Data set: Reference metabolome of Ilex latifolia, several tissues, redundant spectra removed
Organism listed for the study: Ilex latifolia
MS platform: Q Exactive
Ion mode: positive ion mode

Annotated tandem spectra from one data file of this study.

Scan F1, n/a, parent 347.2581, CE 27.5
Ion at 329.248, int. 999 C22H33O2+ loss of H2O / Ion at 203.180, int. 672 C15H23+ / Ion at 107.086, int. 581 C8H11+ / Ion at 139.075, int. 513 C8H11O2+ / Ion at 111.081, int. 467 C7H11O+ / Ion at 119.086, int. 456 C9H11+ / Ion at 121.101, int. 455 C9H13+ / Ion at 95.086, int. 441 C7H11+ / Ion at 93.070, int. 422 C7H9+ / Ion at 135.117, int. 355 C10H15+ / Ion at 133.101, int. 349 C10H13+ / Ion at 105.070, int. 343 C8H9+ / Ion at 159.117, int. 328 C12H15+ / Ion at 347.258, int. 318 C22H35O3+ precursor
Interpretation: The ion is C22H35O3+.

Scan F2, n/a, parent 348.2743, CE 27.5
Ion at 60.045, int. 999 C2H6NO+ / Ion at 348.274, int. 643 C18H38NO5+ precursor / Ion at 330.264, int. 289 C18H36NO4+ loss of H2O / Ion at 81.071, int. 118 C6H9+ / Ion at 67.055, int. 106 C5H7+ / Ion at 312.254, int. 101 C18H34NO3+ loss of 2 H2O / Ion at 95.086, int. 95 C7H11+ / Ion at 79.055, int. 94 C6H7+ / Ion at 93.070, int. 88 C7H9+ / Ion at 91.055, int. 79 C7H7+ / Ion at 294.243, int. 67 C18H32NO2+ loss of 3 H2O / Ion at 107.086, int. 52 C8H11+ / Ion at 109.101, int. 47 C8H13+ / Ion at 105.070, int. 45 C8H9+
Interpretation: Ion C18H38NO5+, likely [M+H]+ of C18H37NO5; structure open.

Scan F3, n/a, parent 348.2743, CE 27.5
Ion at 60.045, int. 999 C2H6NO+ / Ion at 348.274, int. 672 C18H38NO5+ precursor / Ion at 330.264, int. 294 C18H36NO4+ loss of H2O / Ion at 312.253, int. 137 C18H34NO3+ loss of 2 H2O / Ion at 67.055, int. 122 C5H7+ / Ion at 81.070, int. 116 C6H9+ / Ion at 95.086, int. 98 C7H11+ / Ion at 294.242, int. 87 / Ion at 79.055, int. 86 C6H7+ / Ion at 93.070, int. 85 C7H9+ / Ion at 91.055, int. 83 C7H7+ / Ion at 105.070, int. 49 C8H9+ / Ion at 121.101, int. 45 C9H13+ / Ion at 56.050, int. 43 C3H6N+
Interpretation: Ion C18H38NO5+, likely [M+H]+ of C18H37NO5; structure open.

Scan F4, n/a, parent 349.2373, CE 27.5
Ion at 79.055, int. 999 C6H7+ / Ion at 67.055, int. 659 C5H7+ / Ion at 107.086, int. 647 C8H11+ / Ion at 81.071, int. 617 C6H9+ / Ion at 93.070, int. 607 C7H9+ / Ion at 149.096, int. 515 C10H13O+ / Ion at 91.055, int. 499 C7H7+ / Ion at 105.070, int. 471 C8H9+ / Ion at 55.055, int. 459 C4H7+ / Ion at 275.201, int. 400 C18H27O2+ loss of C3H6O2 / Ion at 349.237, int. 367 C21H33O4+ precursor / Ion at 119.086, int. 349 C9H11+ / Ion at 83.050, int. 286 C5H7O+ / Ion at 107.050, int. 281 C7H7O+
Interpretation: The ion is C21H33O4+.
Ranked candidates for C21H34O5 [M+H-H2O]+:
- CCC=CCC1C(=O)C=CC1CCCCCCCC(=O)OCC(O)CO (38%)
- not listed (62%)

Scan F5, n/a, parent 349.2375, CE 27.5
Ion at 79.055, int. 999 C6H7+ / Ion at 81.071, int. 830 C6H9+ / Ion at 67.055, int. 826 C5H7+ / Ion at 105.070, int. 789 C8H9+ / Ion at 93.071, int. 698 C7H9+ / Ion at 91.055, int. 634 C7H7+ / Ion at 69.071, int. 606 C5H9+ / Ion at 119.086, int. 583 C9H11+ / Ion at 107.086, int. 574 C8H11+ / Ion at 95.086, int. 547 C7H11+ / Ion at 275.201, int. 534 C18H27O2+ loss of C3H6O2 / Ion at 133.101, int. 479 C10H13+ / Ion at 55.055, int. 456 C4H7+ / Ion at 107.050, int. 430 C7H7O+
Interpretation: The ion is C21H33O4+.
Ranked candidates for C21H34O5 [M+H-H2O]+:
- CCC=CCC1C(=O)C=CC1CCCCCCCC(=O)OCC(O)CO (38%)
- not listed (62%)

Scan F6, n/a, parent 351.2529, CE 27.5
Ion at 333.242, int. 999 C21H33O3+ loss of H2O / Ion at 305.248, int. 485 C20H33O2+ loss of CH2O2 / Ion at 123.044, int. 190 C7H7O2+ / Ion at 81.071, int. 136 C6H9+ / Ion at 95.086, int. 117 C7H11+ / Ion at 67.055, int. 96 C5H7+ / Ion at 69.071, int. 72 C5H9+ / Ion at 71.014, int. 61 C3H3O2+ / Ion at 249.185, int. 60 C16H25O2+ / Ion at 351.254, int. 59 C21H35O4+ precursor / Ion at 57.071, int. 58 C4H9+ / Ion at 93.070, int. 57 C7H9+ / Ion at 107.086, int. 55 C8H11+ / Ion at 235.169, int. 54 C15H23O2+
Interpretation: Ion C21H35O4+, likely [M+H]+ of C21H34O4; structure open.

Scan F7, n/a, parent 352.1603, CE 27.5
Ion at 85.029, int. 999 C4H5O2+ / Ion at 105.019, int. 919 C3H5O4+ / Ion at 127.039, int. 781 C6H7O3+ / Ion at 69.071, int. 752 C5H9+ / Ion at 145.050, int. 648 C6H9O4+ / Ion at 72.082, int. 570 / Ion at 97.029, int. 538 C5H5O2+ / Ion at 87.008, int. 400 C3H3O3+ / Ion at 69.034, int. 388 C4H5O+ / Ion at 155.107, int. 331 C9H15O2+ / Ion at 120.081, int. 285 / Ion at 81.034, int. 255 C5H5O+ / Ion at 231.051, int. 245 / Ion at 109.029, int. 244 C6H5O2+
Interpretation: The ion is C14H26NO9+.

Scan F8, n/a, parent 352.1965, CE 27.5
Ion at 155.107, int. 999 C9H15O2+ / Ion at 137.096, int. 954 C9H13O+ / Ion at 95.086, int. 747 C7H11+ / Ion at 173.117, int. 708 C9H17O3+ / Ion at 119.086, int. 535 C9H11+ / Ion at 109.101, int. 270 C8H13+ / Ion at 93.071, int. 240 C7H9+ / Ion at 67.055, int. 228 C5H7+ / Ion at 69.034, int. 164 C4H5O+ / Ion at 91.055, int. 160 C7H7+ / Ion at 71.050, int. 140 C4H7O+ / Ion at 85.029, int. 138 C4H5O2+ / Ion at 98.976, int. 89 / Ion at 170.081, int. 82 C8H12NO3+
Interpretation: Ion C15H30NO8+, likely [M+NH4]+ of C15H26O8; structure open.

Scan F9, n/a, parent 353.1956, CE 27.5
Ion at 191.143, int. 999 C13H19O+ / Ion at 69.034, int. 189 C4H5O+ / Ion at 173.132, int. 172 C13H17+ / Ion at 135.081, int. 162 C9H11O+ / Ion at 353.195, int. 139 C19H29O6+ precursor / Ion at 85.029, int. 132 C4H5O2+ / Ion at 69.071, int. 130 C5H9+ / Ion at 107.086, int. 126 C8H11+ / Ion at 133.101, int. 123 C10H13+ / Ion at 121.101, int. 104 C9H13+ / Ion at 131.086, int. 99 C10H11+ / Ion at 95.086, int. 84 C7H11+ / Ion at 105.070, int. 83 C8H9+ / Ion at 119.086, int. 83 C9H11+
Interpretation: The ion is C19H29O6+.

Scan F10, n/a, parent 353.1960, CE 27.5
Ion at 191.143, int. 999 C13H19O+ / Ion at 173.133, int. 180 C13H17+ / Ion at 69.034, int. 163 C4H5O+ / Ion at 135.081, int. 155 C9H11O+ / Ion at 69.071, int. 135 C5H9+ / Ion at 85.029, int. 105 C4H5O2+ / Ion at 107.086, int. 103 C8H11+ / Ion at 353.196, int. 86 C19H29O6+ precursor / Ion at 131.086, int. 85 C10H11+ / Ion at 133.101, int. 80 C10H13+ / Ion at 95.086, int. 78 C7H11+ / Ion at 149.096, int. 71 C10H13O+ / Ion at 121.101, int. 67 C9H13+ / Ion at 119.086, int. 62 C9H11+
Interpretation: The ion is C19H29O6+.

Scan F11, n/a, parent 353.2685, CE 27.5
Ion at 81.071, int. 999 C6H9+ / Ion at 95.086, int. 692 C7H11+ / Ion at 107.086, int. 519 C8H11+ / Ion at 317.247, int. 517 C21H33O2+ loss of 2 H2O / Ion at 335.258, int. 460 C21H35O3+ loss of H2O / Ion at 93.070, int. 459 C7H9+ / Ion at 135.117, int. 381 C10H15+ / Ion at 109.102, int. 375 C8H13+ / Ion at 137.133, int. 375 C10H17+ / Ion at 121.101, int. 353 C9H13+ / Ion at 123.117, int. 332 C9H15+ / Ion at 321.112, int. 295 / Ion at 105.070, int. 289 C8H9+ / Ion at 69.071, int. 285 C5H9+
Interpretation: The ion is C21H37O4+.

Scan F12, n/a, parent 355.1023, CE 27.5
Ion at 163.039, int. 999 C9H7O3+ / Ion at 135.044, int. 184 C8H7O2+ / Ion at 145.028, int. 153 C9H5O2+ / Ion at 117.034, int. 99 C8H5O+ / Ion at 147.044, int. 78 / Ion at 89.039, int. 77 C7H5+ / Ion at 193.050, int. 66 / Ion at 122.060, int. 26 / Ion at 71.046, int. 25 / Ion at 150.055, int. 20
Interpretation: Neutral formula C16H18O9 ([M+H]+); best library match Chlorogenic Acid, SMILES O=C(C=Cc1ccc(O)c(O)c1)OC1CC(O)(C(=O)O)CC(O)C1O. The spectrum does not separate it from Cryptochlorogenic acid (O=C(C=Cc1ccc(O)c(O)c1)OC1C(O)CC(O)(C(=O)O)CC1O).

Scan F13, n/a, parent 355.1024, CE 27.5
Ion at 163.039, int. 999 C9H7O3+ / Ion at 135.044, int. 180 C8H7O2+ / Ion at 145.028, int. 135 C9H5O2+ / Ion at 117.034, int. 102 C8H5O+ / Ion at 89.039, int. 85 C7H5+ / Ion at 107.049, int. 22 C7H7O+
Interpretation: Putatively Chlorogenic Acid (C16H18O9, [M+H]+): O=C(C=Cc1ccc(O)c(O)c1)OC1CC(O)(C(=O)O)CC(O)C1O The isomer Cryptochlorogenic acid (O=C(C=Cc1ccc(O)c(O)c1)OC1C(O)CC(O)(C(=O)O)CC1O) fits about as well.

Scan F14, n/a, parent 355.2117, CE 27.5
Ion at 107.086, int. 999 C8H11+ / Ion at 81.071, int. 879 C6H9+ / Ion at 93.070, int. 867 C7H9+ / Ion at 199.097, int. 823 C10H15O4+ / Ion at 79.055, int. 788 C6H7+ / Ion at 153.091, int. 726 C9H13O2+ / Ion at 97.065, int. 686 C6H9O+ / Ion at 67.055, int. 658 C5H7+ / Ion at 135.081, int. 655 C9H11O+ / Ion at 55.055, int. 648 C4H7+ / Ion at 95.086, int. 627 C7H11+ / Ion at 121.101, int. 603 C9H13+ / Ion at 69.071, int. 581 C5H9+ / Ion at 163.075, int. 541 C10H11O2+
Interpretation: The ion is C19H31O6+.

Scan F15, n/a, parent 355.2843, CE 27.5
Ion at 81.071, int. 999 C6H9+ / Ion at 95.086, int. 733 C7H11+ / Ion at 109.102, int. 450 C8H13+ / Ion at 319.264, int. 430 C21H35O2+ loss of 2 H2O / Ion at 107.086, int. 398 C8H11+ / Ion at 93.070, int. 396 C7H9+ / Ion at 69.071, int. 351 C5H9+ / Ion at 137.133, int. 349 C10H17+ / Ion at 121.101, int. 313 C9H13+ / Ion at 147.117, int. 289 C11H15+ / Ion at 193.123, int. 287 C12H17O2+ / Ion at 123.117, int. 261 C9H15+ / Ion at 105.070, int. 243 C8H9+ / Ion at 135.117, int. 240 C10H15+
Interpretation: The ion is C21H39O4+.

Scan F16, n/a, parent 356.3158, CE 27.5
Ion at 321.279, int. 999 C21H37O2+ loss of H2O + NH3 / Ion at 339.290, int. 890 C21H39O3+ loss of NH3 / Ion at 81.071, int. 543 C6H9+ / Ion at 57.071, int. 535 C4H9+ / Ion at 71.086, int. 462 C5H11+ / Ion at 293.283, int. 457 / Ion at 69.071, int. 334 C5H9+ / Ion at 93.071, int. 310 C7H9+ / Ion at 95.086, int. 308 C7H11+ / Ion at 107.086, int. 305 C8H11+ / Ion at 85.102, int. 212 C6H13+ / Ion at 83.086, int. 188 C6H11+ / Ion at 55.055, int. 167 C4H7+ / Ion at 105.070, int. 157 C8H9+
Interpretation: Ion C21H42NO3+, likely [M+NH4]+ of C21H38O3; structure open.
Ranked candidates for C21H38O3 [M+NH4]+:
- 3-hexadecylidene-4-hydroxy-5-methyloxolan-2-one, CCCCCCCCCCCCCCCC=C1C(=O)OC(C)C1O (5%)
- 4-heptadecyl-3,6-dioxabicyclo[3.1.0]hexan-2-one, CCCCCCCCCCCCCCCCCC1OC(=O)C2OC12 (4%)
- 3-hexadecylidene-5-(hydroxymethyl)oxolan-2-one, CCCCCCCCCCCCCCCC=C1CC(CO)OC1=O (4%)
- not listed (87%)

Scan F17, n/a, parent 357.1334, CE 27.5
Ion at 137.060, int. 999 C8H9O2+ / Ion at 203.070, int. 692 C12H11O3+ / Ion at 357.133, int. 678 C20H21O6+ precursor / Ion at 137.096, int. 451 C9H13O+ / Ion at 215.070, int. 412 C13H11O3+ / Ion at 165.091, int. 334 C10H13O2+ / Ion at 177.055, int. 324 C10H9O3+ / Ion at 277.086, int. 309 C18H13O3+ loss of C2H8O3 / Ion at 309.112, int. 303 C19H17O4+ loss of CH4O2 / Ion at 327.123, int. 286 C19H19O5+ loss of CH2O / Ion at 55.019, int. 269 C3H3O+ / Ion at 109.102, int. 263 C8H13+ / Ion at 185.060, int. 206 C12H9O2+ / Ion at 307.097, int. 206 C19H15O4+ loss of CH6O2
Interpretation: The ion is C20H21O6+.
Ranked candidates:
- Balanophonin, COc1cc(C2Oc3c(OC)cc(C=CC=O)cc3C2CO)ccc1O as [M+H]+ (17%)
- Erythro-Guaiacylglycerol-beta-coniferyl aldehyde ether, COc1cc(C(O)C(CO)Oc2ccc(C=CC=O)cc2OC)ccc1O as [M+H-H2O]+ (4%)
- Pluviatilol, COc1cc(C2OCC3C(c4ccc5c(c4)OCO5)OCC23)ccc1O as [M+H]+ (3%)
- not listed (76%)

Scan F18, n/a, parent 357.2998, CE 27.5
Ion at 69.071, int. 999 C5H9+ / Ion at 95.086, int. 838 C7H11+ / Ion at 81.071, int. 837 C6H9+ / Ion at 121.101, int. 835 C9H13+ / Ion at 247.243, int. 770 C18H31+ / Ion at 67.055, int. 740 C5H7+ / Ion at 135.117, int. 687 C10H15+ / Ion at 55.055, int. 676 C4H7+ / Ion at 265.252, int. 619 C18H33O+ loss of C3H8O3 / Ion at 83.086, int. 601 C6H11+ / Ion at 93.070, int. 599 C7H9+ / Ion at 79.055, int. 555 C6H7+ / Ion at 107.086, int. 494 C8H11+ / Ion at 339.289, int. 440 C21H39O3+ loss of H2O
Interpretation: [M+H]+ of MG 18:1, C21H40O4; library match, given at the level the spectrum supports.

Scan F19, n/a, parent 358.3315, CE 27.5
Ion at 57.071, int. 999 C4H9+ / Ion at 69.071, int. 805 C5H9+ / Ion at 81.071, int. 606 C6H9+ / Ion at 83.086, int. 600 C6H11+ / Ion at 95.086, int. 589 C7H11+ / Ion at 71.086, int. 578 C5H11+ / Ion at 97.102, int. 531 C7H13+ / Ion at 88.076, int. 371 / Ion at 55.055, int. 343 C4H7+ / Ion at 111.117, int. 338 C8H15+ / Ion at 85.102, int. 324 C6H13+ / Ion at 105.070, int. 324 C8H9+ / Ion at 70.066, int. 310 / Ion at 133.101, int. 299 C10H13+
Interpretation: The ion is C21H44NO3+.

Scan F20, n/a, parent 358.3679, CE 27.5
Ion at 358.368, int. 999 C22H48NO2+ precursor / Ion at 88.076, int. 144 / Ion at 70.066, int. 136 / Ion at 106.087, int. 94 / Ion at 57.071, int. 64 C4H9+ / Ion at 340.357, int. 63 C22H46NO+ loss of H2O / Ion at 102.092, int. 42 / Ion at 71.086, int. 24 C5H11+ / Ion at 85.102, int. 14 C6H13+ / Ion at 58.066, int. 9 / Ion at 314.343, int. 9 C20H44NO+ loss of C2H4O / Ion at 55.055, int. 5
Interpretation: The ion is C22H48NO2+.

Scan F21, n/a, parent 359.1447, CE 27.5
Ion at 359.144, int. 999 C15H23N2O8+ precursor / Ion at 149.071, int. 687 C8H9N2O+ / Ion at 148.063, int. 508 C8H8N2O+• / Ion at 165.066, int. 490 C8H9N2O2+ / Ion at 179.082, int. 482 C9H11N2O2+ / Ion at 197.092, int. 425 C9H13N2O3+ / Ion at 119.061, int. 203 C7H7N2+ / Ion at 147.055, int. 163 C8H7N2O+ / Ion at 166.074, int. 82 C8H10N2O2+• / Ion at 85.029, int. 67 C4H5O2+ / Ion at 69.034, int. 56 C4H5O+ / Ion at 137.071, int. 53 C7H9N2O+ / Ion at 148.039, int. 51 C8H6NO2+ / Ion at 97.029, int. 36 C5H5O2+
Interpretation: Ion C15H23N2O8+, likely [M+H]+ of C15H22N2O8; structure open.

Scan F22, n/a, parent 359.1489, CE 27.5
Ion at 359.149, int. 999 C20H23O6+ precursor / Ion at 327.123, int. 826 C19H19O5+ loss of CH4O / Ion at 313.107, int. 815 / Ion at 313.143, int. 550 C19H21O4+ loss of CH2O2 / Ion at 253.086, int. 491 C16H13O3+ / Ion at 341.138, int. 437 C20H21O5+ loss of H2O / Ion at 240.078, int. 289 C15H12O3+• / Ion at 181.050, int. 267 C9H9O4+ / Ion at 283.096, int. 218 C17H15O4+ loss of C3H8O2 / Ion at 331.154, int. 206 C19H23O5+ loss of CO / Ion at 299.128, int. 196 C18H19O4+ loss of C2H4O2 / Ion at 121.029, int. 191 C7H5O2+ / Ion at 269.081, int. 188 C16H13O4+ loss of C4H10O2 / Ion at 300.100, int. 187 C17H16O5+•
Interpretation: Ion C20H23O6+, likely [M+H]+ of C20H22O6; structure open.
Ranked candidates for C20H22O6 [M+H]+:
- COc1cc(-c2cc3cc(CCCO)cc(OC)c3o2)cc(OC)c1O (44%)
- not listed (56%)

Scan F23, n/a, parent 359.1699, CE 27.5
Ion at 197.117, int. 999 C11H17O3+ / Ion at 107.086, int. 342 C8H11+ / Ion at 133.101, int. 204 C10H13+ / Ion at 179.107, int. 175 C11H15O2+ / Ion at 167.107, int. 161 C10H15O2+ / Ion at 85.029, int. 107 C4H5O2+ / Ion at 93.071, int. 99 C7H9+ / Ion at 105.070, int. 93 C8H9+ / Ion at 151.112, int. 85 C10H15O+ / Ion at 121.102, int. 71 C9H13+ / Ion at 81.071, int. 67 C6H9+ / Ion at 149.096, int. 56 C10H13O+ / Ion at 119.086, int. 53 C9H11+ / Ion at 161.097, int. 53 C11H13O+
Interpretation: Ion C17H27O8+, likely [M+H]+ of C17H26O8; structure open.

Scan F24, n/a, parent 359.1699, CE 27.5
Ion at 197.117, int. 999 C11H17O3+ / Ion at 107.086, int. 342 C8H11+ / Ion at 133.101, int. 204 C10H13+ / Ion at 179.107, int. 175 C11H15O2+ / Ion at 167.107, int. 161 C10H15O2+ / Ion at 85.029, int. 107 C4H5O2+ / Ion at 93.071, int. 99 C7H9+ / Ion at 105.070, int. 93 C8H9+ / Ion at 151.112, int. 85 C10H15O+ / Ion at 121.102, int. 71 C9H13+ / Ion at 81.071, int. 67 C6H9+ / Ion at 149.096, int. 56 C10H13O+ / Ion at 119.086, int. 53 C9H11+ / Ion at 161.097, int. 53 C11H13O+
Interpretation: Ion C17H27O8+, likely [M+H]+ of C17H26O8; structure open.

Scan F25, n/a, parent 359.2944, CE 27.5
Ion at 359.295, int. 999 C24H39O2+ precursor / Ion at 119.086, int. 828 C9H11+ / Ion at 95.086, int. 616 C7H11+ / Ion at 133.101, int. 443 C10H13+ / Ion at 107.086, int. 409 C8H11+ / Ion at 121.102, int. 309 C9H13+ / Ion at 109.101, int. 284 C8H13+ / Ion at 135.117, int. 283 C10H15+ / Ion at 81.071, int. 274 C6H9+ / Ion at 93.070, int. 250 C7H9+ / Ion at 105.070, int. 215 C8H9+ / Ion at 145.101, int. 211 C11H13+ / Ion at 147.117, int. 176 C11H15+ / Ion at 323.273, int. 173 C24H35+ loss of 2 H2O
Interpretation: The ion is C24H39O2+.

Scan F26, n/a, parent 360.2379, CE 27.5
Ion at 67.055, int. 999 C5H7+ / Ion at 69.071, int. 958 C5H9+ / Ion at 79.055, int. 706 C6H7+ / Ion at 71.050, int. 701 C4H7O+ / Ion at 55.055, int. 673 C4H7+ / Ion at 93.070, int. 665 C7H9+ / Ion at 81.071, int. 619 C6H9+ / Ion at 59.050, int. 555 C3H7O+ / Ion at 107.086, int. 537 C8H11+ / Ion at 125.096, int. 533 C8H13O+ / Ion at 97.102, int. 478 C7H13+ / Ion at 83.086, int. 455 C6H11+ / Ion at 97.065, int. 444 C6H9O+ / Ion at 91.055, int. 417 C7H7+
Interpretation: Ion C18H34NO6+, likely [M+NH4]+ of C18H30O6; structure open.

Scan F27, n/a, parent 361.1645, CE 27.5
Ion at 167.071, int. 999 C9H11O3+ / Ion at 181.086, int. 851 C10H13O3+ / Ion at 189.091, int. 712 C12H13O2+ / Ion at 161.060, int. 375 C10H9O2+ / Ion at 107.050, int. 329 C7H7O+ / Ion at 285.112, int. 314 C17H17O4+ loss of C3H8O2 / Ion at 91.055, int. 256 C7H7+ / Ion at 129.070, int. 250 C10H9+ / Ion at 151.075, int. 236 C9H11O2+ / Ion at 121.065, int. 217 C8H9O+ / Ion at 317.138, int. 214 C18H21O5+ loss of C2H4O / Ion at 79.055, int. 195 C6H7+ / Ion at 157.065, int. 181 C11H9O+ / Ion at 315.122, int. 173
Interpretation: The ion is C20H25O6+.

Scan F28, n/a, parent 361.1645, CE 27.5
Ion at 181.086, int. 999 C10H13O3+ / Ion at 167.070, int. 931 C9H11O3+ / Ion at 189.091, int. 796 C12H13O2+ / Ion at 161.060, int. 436 C10H9O2+ / Ion at 107.050, int. 400 C7H7O+ / Ion at 91.055, int. 329 C7H7+ / Ion at 285.112, int. 320 C17H17O4+ loss of C3H8O2 / Ion at 151.075, int. 288 C9H11O2+ / Ion at 129.070, int. 277 C10H9+ / Ion at 121.065, int. 274 C8H9O+ / Ion at 163.075, int. 245 C10H11O2+ / Ion at 137.060, int. 230 C8H9O2+ / Ion at 79.055, int. 221 C6H7+ / Ion at 225.091, int. 213 C15H13O2+
Interpretation: The ion is C20H25O6+.

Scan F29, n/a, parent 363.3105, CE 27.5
Ion at 81.071, int. 999 C6H9+ / Ion at 95.086, int. 675 C7H11+ / Ion at 69.071, int. 440 C5H9+ / Ion at 93.071, int. 414 C7H9+ / Ion at 107.086, int. 393 C8H11+ / Ion at 109.102, int. 387 C8H13+ / Ion at 85.065, int. 336 C5H9O+ / Ion at 149.133, int. 323 C11H17+ / Ion at 123.117, int. 292 C9H15+ / Ion at 121.101, int. 277 C9H13+ / Ion at 167.071, int. 253 / Ion at 67.055, int. 246 C5H7+ / Ion at 55.055, int. 225 C4H7+ / Ion at 119.086, int. 212 C9H11+
Interpretation: Ion C20H43O5+, likely [M+H]+ of C20H42O5; structure open.

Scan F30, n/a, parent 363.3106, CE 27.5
Ion at 81.071, int. 999 C6H9+ / Ion at 95.086, int. 799 C7H11+ / Ion at 85.066, int. 658 C5H9O+ / Ion at 93.070, int. 608 C7H9+ / Ion at 109.101, int. 575 C8H13+ / Ion at 67.055, int. 524 C5H7+ / Ion at 69.034, int. 475 C4H5O+ / Ion at 69.071, int. 448 C5H9+ / Ion at 107.086, int. 444 C8H11+ / Ion at 167.070, int. 428 / Ion at 55.055, int. 418 C4H7+ / Ion at 98.976, int. 417 / Ion at 121.102, int. 301 C9H13+ / Ion at 105.070, int. 299 C8H9+
Interpretation: Ion C20H43O5+, likely [M+H]+ of C20H42O5; structure open.

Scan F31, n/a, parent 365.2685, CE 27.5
Ion at 81.071, int. 999 C6H9+ / Ion at 107.086, int. 972 C8H11+ / Ion at 95.086, int. 964 C7H11+ / Ion at 119.086, int. 854 C9H11+ / Ion at 93.070, int. 842 C7H9+ / Ion at 105.070, int. 742 C8H9+ / Ion at 329.247, int. 664 C22H33O2+ loss of 2 H2O / Ion at 121.101, int. 657 C9H13+ / Ion at 133.101, int. 598 C10H13+ / Ion at 67.055, int. 514 C5H7+ / Ion at 69.071, int. 500 C5H9+ / Ion at 145.101, int. 491 C11H13+ / Ion at 159.117, int. 480 C12H15+ / Ion at 79.055, int. 467 C6H7+
Interpretation: The ion is C22H37O4+.

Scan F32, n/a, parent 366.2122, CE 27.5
Ion at 151.112, int. 999 C10H15O+ / Ion at 133.101, int. 902 C10H13+ / Ion at 169.122, int. 466 C10H17O2+ / Ion at 109.102, int. 373 C8H13+ / Ion at 60.045, int. 326 / Ion at 107.086, int. 292 C8H11+ / Ion at 187.133, int. 252 C10H19O3+ / Ion at 81.071, int. 216 C6H9+ / Ion at 67.055, int. 179 C5H7+ / Ion at 105.070, int. 178 C8H9+ / Ion at 91.055, int. 165 C7H7+ / Ion at 93.070, int. 125 C7H9+ / Ion at 306.117, int. 115 / Ion at 86.097, int. 98
Interpretation: The ion is C16H32NO8+.

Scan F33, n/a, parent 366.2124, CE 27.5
Ion at 133.101, int. 999 C10H13+ / Ion at 151.112, int. 986 C10H15O+ / Ion at 169.123, int. 469 C10H17O2+ / Ion at 109.102, int. 460 C8H13+ / Ion at 60.045, int. 336 / Ion at 187.133, int. 322 C10H19O3+ / Ion at 107.086, int. 264 C8H11+ / Ion at 81.071, int. 244 C6H9+ / Ion at 91.055, int. 239 C7H7+ / Ion at 105.070, int. 226 C8H9+ / Ion at 67.055, int. 189 C5H7+ / Ion at 306.115, int. 159 / Ion at 124.076, int. 124 / Ion at 86.097, int. 118
Interpretation: The ion is C16H32NO8+.
